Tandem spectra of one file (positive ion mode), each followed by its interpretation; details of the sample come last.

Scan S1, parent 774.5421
strong (>30%): 385.274 [C25H37O3+] 774.543 [precursor] 184.074
medium (5-30%): 709.520 390.276 633.524 [C43H69O3+] 710.519 [C41H75O7P+•] 292.296 387.282 771.511 135.119 386.282 [C28H36N+] 771.555 120.966 508.281 [C27H43NO6P+] 95.084 [C7H11+] 525.357 661.468
What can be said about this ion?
The ion is C45H77NO7P+. Estimated probability 0.97. Retention time: 815 s.

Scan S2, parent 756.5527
strong (>30%): 184.073 [C5H15NO4P+] 756.557 [precursor]
medium (5-30%): 185.077 754.582
weak (<5%): 754.535 753.555 450.275 754.637 267.185 589.538 307.265 302.302 129.091 161.131 174.134 95.089 610.784 165.089
Identity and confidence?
PC 34:3, C42H78NO8P, [M+H]+; phosphatidylcholine by its class-specific fragments. Retention time: 790 s.

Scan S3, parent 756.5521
strong (>30%): 184.073 [C5H15NO4P+]
medium (5-30%): 756.550 [precursor]
weak (<5%): 86.094 753.544 754.563 322.240 186.082
Best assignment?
Fragments are those of a phosphatidylcholine. Mass fits PC 34:3, C42H78NO8P, as [M+H]+. Retention time: 789 s.

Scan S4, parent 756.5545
strong (>30%): 184.073 [C5H15NO4P+] 756.554 [precursor]
medium (5-30%): 753.554
weak (<5%): 754.540 752.556 185.077 753.645 137.136
Best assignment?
[M+H]+ of PC 34:3, C42H78NO8P (rule-based lipid annotation). Retention time: 783 s.

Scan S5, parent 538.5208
strong (>30%): 264.270 520.509 [C34H66NO2+ (loss of H2O)]
medium (5-30%): 265.273 521.512 282.279 [C18H36NO+] 252.269 [C17H34N+] 502.498 [C34H64NO+ (loss of 2 H2O)]
weak (<5%): 283.285 522.516 266.276
Identity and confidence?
[M+H]+ of Cer 34:1;O2, C34H67NO3; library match, given at the level the spectrum supports. Retention time: 836 s.

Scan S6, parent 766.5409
strong (>30%): 184.073 [C5H15NO4P+] 625.519 [C41H69O4+] 766.535 626.524 [C37H73NO4P+] 339.290 [C24H37N+•]
medium (5-30%): 763.503 727.472 728.471 109.102 [C8H13+] 762.602 119.088 361.276 [C26H35N+•] 627.522 120.964 185.076 81.065 764.529 627.507 [C37H72O5P+]
Annotation?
The ion is C43H77NO8P+. Estimated probability 0.98. Retention time: 804 s.

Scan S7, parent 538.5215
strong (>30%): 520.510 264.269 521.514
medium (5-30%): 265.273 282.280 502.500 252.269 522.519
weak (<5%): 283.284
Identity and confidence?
Lipid: Cer 18:1;O2/16:0 (C34H67NO3, [M+H]+). Retention time: 831 s.

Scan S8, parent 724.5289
strong (>30%): 361.275 [C26H35N+•] 724.528 [precursor]
medium (5-30%): 583.507 [C39H67O3+] 484.285 362.283 [C26H36N+] 364.269 666.482 [C38H69NO6P+ (loss of C3H6O)] 133.101 [C10H13+] 365.262 722.549 121.098 584.511 266.282 106.064 [C7H8N+] 721.508 363.271 117.067 184.075 [C12H10NO+]
Best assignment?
The ion is C41H75NO7P+. Estimated probability 0.99. Retention time: 825 s.

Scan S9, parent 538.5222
strong (>30%): 264.270 520.509 [C34H66NO2+ (loss of H2O)] 265.272
medium (5-30%): 282.280 521.514 252.270
weak (<5%): 253.277 502.494 [C34H64NO+ (loss of 2 H2O)] 522.510 255.903 206.947 178.166 266.273 85.098 269.134 282.233 95.083 236.244
Which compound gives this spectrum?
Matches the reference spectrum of Cer 34:1;O2: C34H67NO3, ion [M+H]+. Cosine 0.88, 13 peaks. Retention time: 828 s.

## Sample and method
Species: Mus musculus
Mass spectrometer: maXis
Extract: ethanol-water (9:1)
Time: 11 months
Antibiotics: none
Treatment: high-fat diet
Material: feces
Strain: C57Bl/6
Health: NASH, HCC, no IgA
Genotype: Iga knockout
Method: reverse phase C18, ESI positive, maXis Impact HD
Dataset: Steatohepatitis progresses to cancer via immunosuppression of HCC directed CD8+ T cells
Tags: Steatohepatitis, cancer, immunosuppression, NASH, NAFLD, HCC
